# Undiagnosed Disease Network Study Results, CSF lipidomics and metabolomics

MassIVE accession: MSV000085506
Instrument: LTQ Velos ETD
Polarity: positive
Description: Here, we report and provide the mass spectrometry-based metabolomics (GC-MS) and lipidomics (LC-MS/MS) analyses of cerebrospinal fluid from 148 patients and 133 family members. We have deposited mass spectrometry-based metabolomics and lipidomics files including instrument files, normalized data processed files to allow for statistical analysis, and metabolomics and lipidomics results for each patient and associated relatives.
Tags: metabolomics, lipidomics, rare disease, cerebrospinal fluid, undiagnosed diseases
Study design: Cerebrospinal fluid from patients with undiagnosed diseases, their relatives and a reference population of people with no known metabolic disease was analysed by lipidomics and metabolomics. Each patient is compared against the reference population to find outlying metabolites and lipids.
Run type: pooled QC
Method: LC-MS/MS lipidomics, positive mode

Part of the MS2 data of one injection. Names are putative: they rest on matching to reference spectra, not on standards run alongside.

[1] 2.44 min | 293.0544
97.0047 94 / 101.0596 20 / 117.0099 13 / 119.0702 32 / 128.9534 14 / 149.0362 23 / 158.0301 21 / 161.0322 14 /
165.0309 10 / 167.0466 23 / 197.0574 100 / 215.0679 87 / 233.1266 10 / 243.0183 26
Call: Level 4: C7H18O8P2 | [M+H]+.
Peak assignments: 243.0183: C6H13O6P2+ (CH6O2 lost); 197.0574: C6H14O5P+ (CH5O3P lost); 167.0466: C5H12O4P+; 165.0309: C5H10O4P+; 149.0362: C5H10O3P+; 119.0702: C5H11O3+; 101.0596: C5H9O2+; 97.0047: CH6O3P+

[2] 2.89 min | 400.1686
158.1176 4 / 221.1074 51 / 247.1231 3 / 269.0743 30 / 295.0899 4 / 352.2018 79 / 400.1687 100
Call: Quetiapine Sulfoxide, C21H25N3O3S, [M+H]+, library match (level 2). SMILES [O-][S+]1c2ccccc2N=C(N2CCN(CCOCCO)CC2)c2ccccc21.
Peak assignments: 400.1687: C21H26N3O3S+ precursor; 352.2018: C21H26N3O2+ (OS lost); 295.0899: C17H15N2OS+; 269.0743: C15H13N2OS+; 247.1231: C17H15N2+; 221.1074: C15H13N2+; 158.1176: C8H16NO2+

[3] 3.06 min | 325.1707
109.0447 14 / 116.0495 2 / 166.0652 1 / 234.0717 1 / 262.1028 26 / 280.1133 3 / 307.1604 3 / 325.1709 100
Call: [M+H]+, C20H21FN2O, CN(C)CCCC1(c2ccc(F)cc2)OCc2cc(C#N)ccc21, Citalopram [level 2] No standard was run, so an isomer is possible.
Peak assignments: 325.1709: C20H22FN2O+ precursor; 307.1604: C20H20FN2+ (H2O lost); 280.1133: C18H15FNO+ (C2H7N lost); 262.1028: C18H13FN+ (C2H9NO lost); 116.0495: C8H6N+; 109.0447: C7H6F+ fluorobenzyl

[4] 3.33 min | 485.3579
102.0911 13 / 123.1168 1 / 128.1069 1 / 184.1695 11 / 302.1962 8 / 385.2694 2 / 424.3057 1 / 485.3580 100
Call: Ion C26H49N2O6+, likely [M+H]+ of C26H48N2O6; structure open.
Ranked candidates for C26H48N2O6 [M+H]+: 0.49 CC1(C)CC(OC(=O)CCC(=O)OC2CC(C)(C)N(CCO)C(C)(C)C2)CC(C)(C)N1CCO; 0.05 CCON1C(C)(C)CC(OC(=O)CCC(=O)OC2CC(C)(C)N(OCC)C(C)(C)C2)CC1(C)C; 0.46 something else
Peak assignments: 485.3580: C26H49N2O6+ precursor; 424.3057: C24H42NO5+ (C2H7NO lost); 385.2694: C20H37N2O5+; 302.1962: C15H28NO5+; 184.1695: C11H22NO+; 128.1069: C7H14NO+; 123.1168: C9H15+; 102.0911: C5H12NO+

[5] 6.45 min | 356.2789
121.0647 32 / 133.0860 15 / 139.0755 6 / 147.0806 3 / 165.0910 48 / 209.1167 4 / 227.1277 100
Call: Ion formula C20H38NO4+; adduct and structure open. Likely class: Benzene and substituted derivatives.
Peak assignments: 227.1277: C12H19O4+; 165.0910: C10H13O2+; 139.0755: C8H11O2+; 121.0647: C8H9O+

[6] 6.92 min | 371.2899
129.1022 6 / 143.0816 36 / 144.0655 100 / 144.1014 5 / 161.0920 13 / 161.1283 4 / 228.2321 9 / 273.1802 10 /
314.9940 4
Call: Ion C20H39N2O4+, likely [M+H]+ of C20H38N2O4; structure open.
Ranked candidates for C20H38N2O4 [M+H]+: 0.23 CCCCCCCCCCCCCC(=O)NC(CCC(N)=O)C(=O)OC (in silico); 0.77 something else
Peak assignments: 273.1802: C13H25N2O4+ (C7H14 lost); 228.2321: C14H30NO+; 161.0920: C6H13N2O3+; 144.1014: C7H14NO2+; 144.0655: C6H10NO3+; 143.0816: C6H11N2O2+; 129.1022: C6H13N2O+

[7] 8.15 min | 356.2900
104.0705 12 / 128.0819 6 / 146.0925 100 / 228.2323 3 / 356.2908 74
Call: Ion C19H38N3O3+, likely [M+H]+ of C19H37N3O3; structure open.
Ranked candidates for C19H37N3O3 [M+H]+: 0.15 CCCCCCCCCCCCCC(=O)NC(=N)N(C)CC(=O)OC (in silico); 0.85 something else
Peak assignments: 356.2908: C19H38N3O3+ precursor; 146.0925: C5H12N3O2+; 128.0819: C5H10N3O+; 104.0705: C4H10NO2+

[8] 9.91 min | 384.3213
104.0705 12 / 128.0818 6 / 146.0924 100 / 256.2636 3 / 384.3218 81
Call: Ion C21H42N3O3+, likely [M+H]+ of C21H41N3O3; structure open.
Ranked candidates for C21H41N3O3 [M+H]+: 0.15 CCCCCCCCCCCCCCCC(=O)NC(=N)N(C)CC(=O)OC (in silico); 0.85 something else
Peak assignments: 384.3218: C21H42N3O3+ precursor; 146.0924: C5H12N3O2+; 128.0818: C5H10N3O+; 104.0705: C4H10NO2+

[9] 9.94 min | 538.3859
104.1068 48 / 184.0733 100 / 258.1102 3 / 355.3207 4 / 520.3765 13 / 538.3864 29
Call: lysophosphatidylcholine; LPC 19:0; C27H56NO7P; [M+H]+. Branching and the place of the chain on the backbone are not determined.
Peak assignments: 538.3864: C27H57NO7P+ precursor; 520.3765: C27H55NO6P+ (H2O lost); 184.0733: C5H15NO4P+; 104.1068: C5H14NO+

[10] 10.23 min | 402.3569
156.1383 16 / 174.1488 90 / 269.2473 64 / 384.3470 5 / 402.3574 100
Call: Ion C23H48NO4+, likely [M+H]+ of C23H47NO4; structure open.
Peak assignments: 402.3574: C23H48NO4+ precursor; 384.3470: C23H46NO3+ (H2O lost); 269.2473: C17H33O2+; 174.1488: C9H20NO2+; 156.1383: C9H18NO+

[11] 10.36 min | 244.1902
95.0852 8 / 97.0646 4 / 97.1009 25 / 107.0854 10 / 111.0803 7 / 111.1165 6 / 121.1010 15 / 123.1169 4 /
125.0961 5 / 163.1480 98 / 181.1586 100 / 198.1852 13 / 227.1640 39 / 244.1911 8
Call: Ion formula C13H26NO3+; adduct and structure open.
Peak assignments: 244.1911: C13H26NO3+ precursor; 227.1640: C13H23O3+ (NH3 lost); 198.1852: C12H24NO+ (CH2O2 lost); 181.1586: C12H21O+ (CH5NO2 lost); 163.1480: C12H19+ (CH7NO3 lost); 125.0961: C8H13O+; 121.1010: C9H13+; 111.1165: C8H15+; 111.0803: C7H11O+; 107.0854: C8H11+; 97.1009: C7H13+; 95.0852: C7H11+

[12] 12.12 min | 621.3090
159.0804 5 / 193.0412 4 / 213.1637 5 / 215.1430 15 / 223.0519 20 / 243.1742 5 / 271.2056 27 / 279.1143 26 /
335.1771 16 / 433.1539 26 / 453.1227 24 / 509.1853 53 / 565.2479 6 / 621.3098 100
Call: Ion C33H51O7P2+, likely [M+H]+ of C33H50O7P2; structure open.
Ranked candidates for C33H50O7P2 [M+H]+: 0.30 CC(C)(C)c1ccc(OP2OCC3(CO2)COP(=O)(Oc2ccc(C(C)(C)C)cc2C(C)(C)C)OC3)c(C(C)(C)C)c1; 0.04 CC(C)(C)c1ccc(OP2(=O)OCC3(CO2)COP(=O)(c2ccc(C(C)(C)C)cc2C(C)(C)C)OC3)c(C(C)(C)C)c1 (in silico); 0.66 something else
Peak assignments: 621.3098: C33H51O7P2+ precursor; 565.2479: C29H43O7P2+ (C4H8 lost); 509.1853: C25H35O7P2+; 453.1227: C21H27O7P2+; 433.1539: C19H31O7P2+; 335.1771: C19H28O3P+; 279.1143: C15H20O3P+; 271.2056: C19H27O+; 243.1742: C17H23O+; 223.0519: C11H12O3P+; 215.1430: C15H19O+; 213.1637: C16H21+; 159.0804: C11H11O+
